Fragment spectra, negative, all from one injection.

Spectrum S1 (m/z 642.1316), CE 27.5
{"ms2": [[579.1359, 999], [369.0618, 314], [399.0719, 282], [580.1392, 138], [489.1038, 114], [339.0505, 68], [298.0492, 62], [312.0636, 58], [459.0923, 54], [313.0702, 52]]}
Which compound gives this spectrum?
No confident match or formula.

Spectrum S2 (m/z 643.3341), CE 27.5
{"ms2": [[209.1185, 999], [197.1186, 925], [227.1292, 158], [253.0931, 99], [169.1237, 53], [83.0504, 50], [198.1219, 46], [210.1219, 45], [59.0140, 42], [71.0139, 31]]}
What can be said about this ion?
Ion formula C32H51O13-; adduct and structure open. Confidence 0.95.
Peaks:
253.0931 = C9H17O8-
227.1292 = C12H19O4-
209.1185 = C12H17O3-
197.1186 = C11H17O3-
169.1237 = C10H17O2-
83.0504 = C5H7O-
59.0140 = C2H3O2-

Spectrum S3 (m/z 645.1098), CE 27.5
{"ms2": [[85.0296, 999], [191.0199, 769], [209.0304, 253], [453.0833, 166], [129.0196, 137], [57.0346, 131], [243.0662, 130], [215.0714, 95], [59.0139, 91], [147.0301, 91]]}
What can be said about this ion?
Ion C29H25O17-, likely [M-H]- of C29H26O17; structure open. Confidence 0.96.
Peaks:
453.0833 = C23H17O10- (loss of C6H8O7)
243.0662 = C14H11O4-
215.0714 = C13H11O3-
209.0304 = C6H9O8-
191.0199 = C6H7O7-
147.0301 = C5H7O5-
129.0196 = C5H5O4-
85.0296 = C4H5O2-
59.0139 = C2H3O2-
57.0346 = C3H5O-

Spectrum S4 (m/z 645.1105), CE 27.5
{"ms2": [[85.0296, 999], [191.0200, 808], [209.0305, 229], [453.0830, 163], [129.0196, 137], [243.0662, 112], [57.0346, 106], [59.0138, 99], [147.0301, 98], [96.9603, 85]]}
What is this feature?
Ion C29H25O17-, likely [M-H]- of C29H26O17; structure open. Confidence 0.96.
Peaks:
453.0830 = C23H17O10- (loss of C6H8O7)
243.0662 = C14H11O4-
209.0305 = C6H9O8-
191.0200 = C6H7O7-
147.0301 = C5H7O5-
129.0196 = C5H5O4-
85.0296 = C4H5O2-
59.0138 = C2H3O2-
57.0346 = C3H5O-

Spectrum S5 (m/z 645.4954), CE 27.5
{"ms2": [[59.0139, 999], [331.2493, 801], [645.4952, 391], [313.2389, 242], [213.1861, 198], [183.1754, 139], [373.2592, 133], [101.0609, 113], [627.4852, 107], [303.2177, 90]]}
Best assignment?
Tentative composition C36H69O9-. Confidence 0.63.
Peaks:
645.4952 = C36H69O9- precursor
627.4852 = C36H67O8- (loss of H2O)
373.2592 = C20H37O6-
331.2493 = C18H35O5-
313.2389 = C18H33O4-
303.2177 = C16H31O5-
213.1861 = C13H25O2-
183.1754 = C12H23O-
101.0609 = C5H9O2-
59.0139 = C2H3O2-

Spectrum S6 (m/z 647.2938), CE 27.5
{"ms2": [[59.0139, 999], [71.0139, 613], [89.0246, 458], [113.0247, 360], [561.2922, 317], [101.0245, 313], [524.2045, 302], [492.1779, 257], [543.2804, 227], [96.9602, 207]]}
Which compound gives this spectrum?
Ion C30H47O15-, likely [M-H]- of C30H48O15; structure open. Confidence 0.90.
Peaks:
561.2922 = C27H45O12- (loss of C3H2O3)
543.2804 = C27H43O11- (loss of C3H4O4)
113.0247 = C5H5O3-
101.0245 = C4H5O3-
89.0246 = C3H5O3-
71.0139 = C3H3O2-
59.0139 = C2H3O2-

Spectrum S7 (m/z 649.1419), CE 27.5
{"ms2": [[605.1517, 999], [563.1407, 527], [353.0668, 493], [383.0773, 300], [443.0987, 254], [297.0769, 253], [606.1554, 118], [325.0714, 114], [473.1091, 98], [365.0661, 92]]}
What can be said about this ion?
Ion C29H29O17-, likely [M-H]- of C29H30O17; structure open. Confidence 1.00.
Possible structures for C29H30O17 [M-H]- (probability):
O=C(O)CC(=O)OCC1OC(c2c(O)c(C3OCC(O)C(O)C3O)c3oc(-c4ccc(O)cc4)cc(=O)c3c2O)C(O)C(O)C1O (in silico) (7%)
O=C(O)CC(=O)OCC1OC(c2c(O)c(C3OCC(O)C(O)C3O)c(O)c3c(=O)cc(-c4ccc(O)cc4)oc23)C(O)C(O)C1O (in silico) (7%)
something else (86%)
Peaks:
605.1517 = C28H29O15- (loss of CO2)
563.1407 = C26H27O14- (loss of C3H2O3)
473.1091 = C23H21O11- (loss of C6H8O6)
443.0987 = C22H19O10-
383.0773 = C20H15O8-
353.0668 = C19H13O7-
325.0714 = C18H13O6-
297.0769 = C17H13O5-

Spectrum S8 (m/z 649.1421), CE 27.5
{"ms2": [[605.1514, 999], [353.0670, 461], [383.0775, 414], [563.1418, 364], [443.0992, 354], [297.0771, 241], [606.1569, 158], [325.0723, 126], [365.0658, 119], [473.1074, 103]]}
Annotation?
Ion C29H29O17-, likely [M-H]- of C29H30O17; structure open. Confidence 1.00.
Possible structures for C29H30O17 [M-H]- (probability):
O=C(O)CC(=O)OCC1OC(c2c(O)c(C3OCC(O)C(O)C3O)c(O)c3c(=O)cc(-c4ccc(O)cc4)oc23)C(O)C(O)C1O (in silico) (9%)
O=C(O)CC(=O)OCC1OC(c2c(O)c(C3OCC(O)C(O)C3O)c3oc(-c4ccc(O)cc4)cc(=O)c3c2O)C(O)C(O)C1O (in silico) (8%)
something else (83%)
Peaks:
605.1514 = C28H29O15- (loss of CO2)
563.1418 = C26H27O14- (loss of C3H2O3)
443.0992 = C22H19O10-
383.0775 = C20H15O8-
353.0670 = C19H13O7-
325.0723 = C18H13O6-
297.0771 = C17H13O5-

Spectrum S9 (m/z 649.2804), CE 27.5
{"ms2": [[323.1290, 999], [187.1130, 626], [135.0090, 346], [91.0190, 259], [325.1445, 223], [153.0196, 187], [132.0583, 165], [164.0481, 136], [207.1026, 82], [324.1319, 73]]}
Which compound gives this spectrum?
Unknown.

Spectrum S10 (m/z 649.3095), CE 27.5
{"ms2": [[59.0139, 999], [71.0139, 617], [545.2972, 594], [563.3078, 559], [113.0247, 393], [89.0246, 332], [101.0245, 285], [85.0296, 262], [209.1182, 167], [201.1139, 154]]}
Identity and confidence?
Ion C30H49O15-, likely [M-H]- of C30H50O15; structure open. Class: Prenol lipids. Confidence 0.93.
Peaks:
563.3078 = C27H47O12- (loss of C3H2O3)
545.2972 = C27H45O11- (loss of C3H4O4)
209.1182 = C12H17O3-
201.1139 = C10H17O4-
113.0247 = C5H5O3-
101.0245 = C4H5O3-
89.0246 = C3H5O3-
85.0296 = C4H5O2-
71.0139 = C3H3O2-
59.0139 = C2H3O2-

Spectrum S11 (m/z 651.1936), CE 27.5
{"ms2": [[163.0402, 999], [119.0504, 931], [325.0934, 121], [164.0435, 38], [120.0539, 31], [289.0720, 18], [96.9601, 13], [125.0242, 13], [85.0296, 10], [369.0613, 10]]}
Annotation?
Ion formula C30H35O16-; adduct and structure open. Confidence 1.00.
Possible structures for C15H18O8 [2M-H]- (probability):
O=C(O)C=Cc1ccccc1OC1OC(CO)C(O)C(O)C1O (30%)
O=C(O)C=Cc1ccc(OC2OC(CO)C(O)C(O)C2O)cc1 (12%)
something else (58%)
Peaks:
325.0934 = C15H17O8-
163.0402 = C9H7O3-
119.0504 = C8H7O-

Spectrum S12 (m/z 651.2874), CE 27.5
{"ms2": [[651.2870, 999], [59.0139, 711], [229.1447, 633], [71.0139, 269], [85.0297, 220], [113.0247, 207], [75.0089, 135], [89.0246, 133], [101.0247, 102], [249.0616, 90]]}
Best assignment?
Ion formula C29H47O16-; adduct and structure open. Confidence 0.98.
Peaks:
651.2870 = C29H47O16- precursor
249.0616 = C9H13O8-
229.1447 = C12H21O4-
113.0247 = C5H5O3-
101.0247 = C4H5O3-
89.0246 = C3H5O3-
85.0297 = C4H5O2-
75.0089 = C2H3O3-
71.0139 = C3H3O2-
59.0139 = C2H3O2-

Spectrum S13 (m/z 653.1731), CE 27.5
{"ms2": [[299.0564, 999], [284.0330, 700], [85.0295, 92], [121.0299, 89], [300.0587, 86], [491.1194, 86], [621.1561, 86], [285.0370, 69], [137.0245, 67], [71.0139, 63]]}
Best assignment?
Ion C29H33O17-, likely [M-H]- of C29H34O17; structure open. Confidence 0.92.
Peaks:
491.1194 = C23H23O12- (loss of C6H10O5)
299.0564 = C16H11O6-
284.0330 = C15H8O6-•
137.0245 = C7H5O3-
121.0299 = C7H5O2-
85.0295 = C4H5O2-
71.0139 = C3H3O2-

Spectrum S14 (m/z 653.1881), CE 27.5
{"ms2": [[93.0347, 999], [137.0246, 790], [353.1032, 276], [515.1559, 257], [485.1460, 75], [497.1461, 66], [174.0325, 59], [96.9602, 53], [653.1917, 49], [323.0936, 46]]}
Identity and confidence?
Ion formula C33H33O14-; adduct and structure open. Confidence 0.98.
Peaks:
653.1917 = C33H33O14- precursor
515.1559 = C26H27O11- (loss of C7H6O3)
497.1461 = C26H25O10- (loss of C7H8O4)
485.1460 = C25H25O10- (loss of C8H8O4)
353.1032 = C20H17O6-
323.0936 = C19H15O5-
137.0246 = C7H5O3-
93.0347 = C6H5O-

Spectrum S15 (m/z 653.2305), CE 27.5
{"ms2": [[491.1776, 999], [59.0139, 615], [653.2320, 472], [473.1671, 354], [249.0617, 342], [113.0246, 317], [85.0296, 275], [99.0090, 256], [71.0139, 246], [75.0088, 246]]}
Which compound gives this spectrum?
Ion formula C27H41O18-; adduct and structure open. Confidence 0.99.
Peaks:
653.2320 = C27H41O18- precursor
491.1776 = C21H31O13- (loss of C6H10O5)
473.1671 = C21H29O12- (loss of C6H12O6)
249.0617 = C9H13O8-
113.0246 = C5H5O3-
99.0090 = C4H3O3-
85.0296 = C4H5O2-
75.0088 = C2H3O3-
71.0139 = C3H3O2-
59.0139 = C2H3O2-

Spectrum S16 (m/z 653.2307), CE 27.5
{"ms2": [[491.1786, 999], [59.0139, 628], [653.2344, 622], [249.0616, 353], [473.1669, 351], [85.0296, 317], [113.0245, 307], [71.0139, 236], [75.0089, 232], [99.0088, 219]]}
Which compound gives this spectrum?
Ion formula C27H41O18-; adduct and structure open. Confidence 0.99.
Peaks:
653.2344 = C27H41O18- precursor
491.1786 = C21H31O13- (loss of C6H10O5)
473.1669 = C21H29O12- (loss of C6H12O6)
249.0616 = C9H13O8-
113.0245 = C5H5O3-
99.0088 = C4H3O3-
85.0296 = C4H5O2-
75.0089 = C2H3O3-
71.0139 = C3H3O2-
59.0139 = C2H3O2-

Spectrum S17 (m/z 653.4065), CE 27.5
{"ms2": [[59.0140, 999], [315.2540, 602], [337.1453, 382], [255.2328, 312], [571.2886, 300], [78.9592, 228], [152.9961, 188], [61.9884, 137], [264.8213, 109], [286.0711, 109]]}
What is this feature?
Unknown.

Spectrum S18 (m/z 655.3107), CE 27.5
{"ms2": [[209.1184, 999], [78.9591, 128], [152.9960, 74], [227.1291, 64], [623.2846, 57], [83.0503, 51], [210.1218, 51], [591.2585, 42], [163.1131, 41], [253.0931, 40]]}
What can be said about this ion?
Ion formula C29H52O14P-; adduct and structure open. Class: Glycerophospholipids. Confidence 0.95.
Peaks:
623.2846 = C28H48O13P- (loss of CH4O)
591.2585 = C27H44O12P- (loss of C2H8O2)
253.0931 = C9H17O8-
227.1291 = C12H19O4-
209.1184 = C12H17O3-
163.1131 = C11H15O-
152.9960 = C3H6O5P-
83.0503 = C5H7O-
78.9591 = O3P-

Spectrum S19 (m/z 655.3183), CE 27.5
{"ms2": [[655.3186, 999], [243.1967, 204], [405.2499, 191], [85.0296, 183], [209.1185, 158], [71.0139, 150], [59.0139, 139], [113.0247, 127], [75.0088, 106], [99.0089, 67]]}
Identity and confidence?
Ion formula C29H51O16-; adduct and structure open. Confidence 0.99.
Peaks:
655.3186 = C29H51O16- precursor
405.2499 = C20H37O8-
243.1967 = C14H27O3-
209.1185 = C12H17O3-
113.0247 = C5H5O3-
99.0089 = C4H3O3-
85.0296 = C4H5O2-
75.0088 = C2H3O3-
71.0139 = C3H3O2-
59.0139 = C2H3O2-

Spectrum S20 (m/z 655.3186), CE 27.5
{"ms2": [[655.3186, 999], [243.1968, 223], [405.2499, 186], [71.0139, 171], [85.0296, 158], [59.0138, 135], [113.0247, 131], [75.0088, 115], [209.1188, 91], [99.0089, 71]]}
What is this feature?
Ion formula C29H51O16-; adduct and structure open. Confidence 0.99.
Peaks:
655.3186 = C29H51O16- precursor
405.2499 = C20H37O8-
243.1968 = C14H27O3-
209.1188 = C12H17O3-
113.0247 = C5H5O3-
99.0089 = C4H3O3-
85.0296 = C4H5O2-
75.0088 = C2H3O3-
71.0139 = C3H3O2-
59.0138 = C2H3O2-

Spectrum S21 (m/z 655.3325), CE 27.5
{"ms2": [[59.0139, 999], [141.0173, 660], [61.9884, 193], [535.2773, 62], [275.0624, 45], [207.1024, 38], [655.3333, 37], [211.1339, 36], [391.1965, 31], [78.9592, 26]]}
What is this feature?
Unassigned.

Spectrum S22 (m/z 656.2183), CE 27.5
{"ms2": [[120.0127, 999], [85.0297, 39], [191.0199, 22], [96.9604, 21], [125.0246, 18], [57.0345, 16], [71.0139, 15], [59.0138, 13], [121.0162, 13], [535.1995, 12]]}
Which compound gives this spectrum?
Not annotated.

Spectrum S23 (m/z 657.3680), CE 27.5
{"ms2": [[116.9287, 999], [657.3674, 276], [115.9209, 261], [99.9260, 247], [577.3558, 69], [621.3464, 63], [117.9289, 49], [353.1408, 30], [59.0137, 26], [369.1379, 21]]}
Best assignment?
Not annotated.

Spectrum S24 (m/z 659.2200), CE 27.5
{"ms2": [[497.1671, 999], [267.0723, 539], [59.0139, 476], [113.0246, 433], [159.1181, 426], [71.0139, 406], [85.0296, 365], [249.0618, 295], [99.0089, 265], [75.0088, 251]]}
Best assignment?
Tentative composition C29H39O17-. Confidence 0.83.
Peaks:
497.1671 = C23H29O12- (loss of C6H10O5)
267.0723 = C9H15O9-
249.0618 = C9H13O8-
159.1181 = C12H15-
113.0246 = C5H5O3-
99.0089 = C4H3O3-
85.0296 = C4H5O2-
75.0088 = C2H3O3-
71.0139 = C3H3O2-
59.0139 = C2H3O2-

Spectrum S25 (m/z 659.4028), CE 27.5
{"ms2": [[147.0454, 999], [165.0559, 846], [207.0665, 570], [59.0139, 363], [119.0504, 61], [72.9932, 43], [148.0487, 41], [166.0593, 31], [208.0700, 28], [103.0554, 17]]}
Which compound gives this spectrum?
Unassigned.

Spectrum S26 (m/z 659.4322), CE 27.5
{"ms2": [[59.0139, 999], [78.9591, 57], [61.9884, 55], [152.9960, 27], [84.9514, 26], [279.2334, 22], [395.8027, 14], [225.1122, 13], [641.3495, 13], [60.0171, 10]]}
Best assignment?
Unknown.

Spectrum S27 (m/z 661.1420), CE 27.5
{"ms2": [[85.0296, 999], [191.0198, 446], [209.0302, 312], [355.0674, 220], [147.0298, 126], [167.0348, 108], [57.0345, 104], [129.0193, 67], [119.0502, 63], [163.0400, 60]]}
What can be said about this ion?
Tentative composition C30H29O17-. Confidence 0.78.
Peaks:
355.0674 = C15H15O10-
209.0302 = C6H9O8-
191.0198 = C6H7O7-
167.0348 = C8H7O4-
163.0400 = C9H7O3-
147.0298 = C5H7O5-
129.0193 = C5H5O4-
119.0502 = C8H7O-
85.0296 = C4H5O2-
57.0345 = C3H5O-

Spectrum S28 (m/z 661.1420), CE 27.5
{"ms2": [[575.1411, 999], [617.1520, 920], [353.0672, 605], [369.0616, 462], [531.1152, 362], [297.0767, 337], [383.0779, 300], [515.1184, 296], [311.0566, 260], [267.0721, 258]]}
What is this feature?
Ion C30H29O17-, likely [M-H]- of C30H30O17; structure open. Confidence 0.99.
Peaks:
617.1520 = C29H29O15- (loss of CO2)
575.1411 = C27H27O14- (loss of C3H2O3)
531.1152 = C25H23O13- (loss of C5H6O4)
383.0779 = C20H15O8-
369.0616 = C19H13O8-
353.0672 = C19H13O7-
311.0566 = C17H11O6-
297.0767 = C17H13O5-
267.0721 = C9H15O9-

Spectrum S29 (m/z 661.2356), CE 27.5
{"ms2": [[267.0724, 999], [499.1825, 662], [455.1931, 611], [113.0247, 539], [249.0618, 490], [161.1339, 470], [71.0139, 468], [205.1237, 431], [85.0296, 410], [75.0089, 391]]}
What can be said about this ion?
Ion C29H41O17-; neutral C29H42O17, RDBE 9; structure open.
Peaks:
499.1825 = C23H31O12- (loss of C6H10O5)
455.1931 = C22H31O10-
267.0724 = C9H15O9-
249.0618 = C9H13O8-
205.1237 = C13H17O2-
161.1339 = C12H17-
113.0247 = C5H5O3-
85.0296 = C4H5O2-
75.0089 = C2H3O3-
71.0139 = C3H3O2-

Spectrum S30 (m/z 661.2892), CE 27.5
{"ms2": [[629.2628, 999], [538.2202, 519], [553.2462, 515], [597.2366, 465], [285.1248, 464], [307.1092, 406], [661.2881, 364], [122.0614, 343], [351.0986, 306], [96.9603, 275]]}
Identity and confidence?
Ion C35H41N4O9-, likely [M-H]- of C35H42N4O9; structure open. Confidence 0.93.
Peaks:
661.2881 = C35H41N4O9- precursor
629.2628 = C34H37N4O8- (loss of CH4O)
597.2366 = C33H33N4O7- (loss of C2H8O2)
538.2202 = C28H32N3O8- (loss of C7H9NO)
351.0986 = C19H15N2O5-
307.1092 = C18H15N2O3-
285.1248 = C16H17N2O3-
122.0614 = C7H8NO-

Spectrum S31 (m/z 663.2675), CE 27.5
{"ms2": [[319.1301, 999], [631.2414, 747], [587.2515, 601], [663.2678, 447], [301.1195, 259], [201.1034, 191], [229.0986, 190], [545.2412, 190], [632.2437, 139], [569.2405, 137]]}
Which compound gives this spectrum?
Ion C34H39N4O10-, likely [M-H]- of C34H40N4O10; structure open. Confidence 0.93.
Peaks:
663.2678 = C34H39N4O10- precursor
631.2414 = C33H35N4O9- (loss of CH4O)
587.2515 = C32H35N4O7- (loss of C2H4O3)
319.1301 = C16H19N2O5-
301.1195 = C16H17N2O4-
229.0986 = C13H13N2O2-
201.1034 = C12H13N2O-

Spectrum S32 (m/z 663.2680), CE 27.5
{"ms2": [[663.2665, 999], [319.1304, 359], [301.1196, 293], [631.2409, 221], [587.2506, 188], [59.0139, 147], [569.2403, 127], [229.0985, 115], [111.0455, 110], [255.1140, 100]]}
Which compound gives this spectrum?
Ion C34H39N4O10-, likely [M-H]- of C34H40N4O10; structure open. Confidence 0.94.
Peaks:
663.2665 = C34H39N4O10- precursor
631.2409 = C33H35N4O9- (loss of CH4O)
587.2506 = C32H35N4O7- (loss of C2H4O3)
319.1304 = C16H19N2O5-
301.1196 = C16H17N2O4-
255.1140 = C15H15N2O2-
229.0985 = C13H13N2O2-
111.0455 = C6H7O2-
59.0139 = C2H3O2-

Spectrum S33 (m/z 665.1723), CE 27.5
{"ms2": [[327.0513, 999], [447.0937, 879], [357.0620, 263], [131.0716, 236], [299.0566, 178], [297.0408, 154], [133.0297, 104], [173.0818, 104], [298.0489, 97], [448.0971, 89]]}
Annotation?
Ion formula C30H33O17-; adduct and structure open. Class: Flavonoids. Confidence 0.97.
Peaks:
447.0937 = C21H19O11-
357.0620 = C18H13O8-
327.0513 = C17H11O7-
299.0566 = C16H11O6-
297.0408 = C16H9O6-
173.0818 = C8H13O4-
133.0297 = C8H5O2-
131.0716 = C6H11O3-

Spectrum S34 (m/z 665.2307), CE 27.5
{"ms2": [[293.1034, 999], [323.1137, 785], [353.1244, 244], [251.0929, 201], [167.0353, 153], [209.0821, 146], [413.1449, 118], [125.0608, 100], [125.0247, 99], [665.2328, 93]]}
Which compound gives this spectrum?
Ion formula C28H41O18-; adduct and structure open. Class: Organooxygen compounds. Confidence 1.00.
Peaks:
665.2328 = C28H41O18- precursor
413.1449 = C19H25O10-
353.1244 = C17H21O8-
323.1137 = C16H19O7-
293.1034 = C15H17O6-
251.0929 = C13H15O5-
209.0821 = C11H13O4-
167.0353 = C8H7O4-
125.0608 = C7H9O2-
125.0247 = C6H5O3-

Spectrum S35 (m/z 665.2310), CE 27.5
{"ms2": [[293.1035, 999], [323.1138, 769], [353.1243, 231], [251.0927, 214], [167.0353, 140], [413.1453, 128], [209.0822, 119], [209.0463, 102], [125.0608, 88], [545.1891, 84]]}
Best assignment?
Ion C28H41O18-, likely [M-H]- of C28H42O18; structure open. Class: Organooxygen compounds. Confidence 0.99.
Peaks:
545.1891 = C24H33O14- (loss of C4H8O4)
413.1453 = C19H25O10-
353.1243 = C17H21O8-
323.1138 = C16H19O7-
293.1035 = C15H17O6-
251.0927 = C13H15O5-
209.0822 = C11H13O4-
209.0463 = C10H9O5-
167.0353 = C8H7O4-
125.0608 = C7H9O2-

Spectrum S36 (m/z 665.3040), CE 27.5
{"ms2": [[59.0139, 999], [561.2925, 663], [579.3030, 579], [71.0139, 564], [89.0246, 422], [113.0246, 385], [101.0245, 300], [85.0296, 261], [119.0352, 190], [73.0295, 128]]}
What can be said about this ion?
Ion C30H49O16-, likely [M-H]- of C30H50O16; structure open. Confidence 0.95.
Peaks:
579.3030 = C27H47O13- (loss of C3H2O3)
561.2925 = C27H45O12- (loss of C3H4O4)
119.0352 = C4H7O4-
113.0246 = C5H5O3-
101.0245 = C4H5O3-
89.0246 = C3H5O3-
85.0296 = C4H5O2-
73.0295 = C3H5O2-
71.0139 = C3H3O2-
59.0139 = C2H3O2-

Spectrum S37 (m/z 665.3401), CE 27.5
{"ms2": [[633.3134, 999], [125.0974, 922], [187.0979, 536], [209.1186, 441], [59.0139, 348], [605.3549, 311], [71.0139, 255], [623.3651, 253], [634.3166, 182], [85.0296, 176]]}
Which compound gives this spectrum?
Ion formula C31H53O15-; adduct and structure open. Confidence 0.99.
Peaks:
633.3134 = C30H49O14- (loss of CH4O)
209.1186 = C12H17O3-
187.0979 = C9H15O4-
125.0974 = C8H13O-
85.0296 = C4H5O2-
71.0139 = C3H3O2-
59.0139 = C2H3O2-

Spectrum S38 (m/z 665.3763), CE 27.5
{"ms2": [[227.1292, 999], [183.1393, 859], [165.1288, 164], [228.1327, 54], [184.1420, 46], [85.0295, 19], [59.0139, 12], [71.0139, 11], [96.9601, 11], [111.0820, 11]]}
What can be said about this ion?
Unknown.

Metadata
Species named by the depositors: Rhynchosia volubilis
Instrument: Q Exactive
Study: Reference metabolome of Rhynchosia volubilis, several tissues, redundant spectra removed
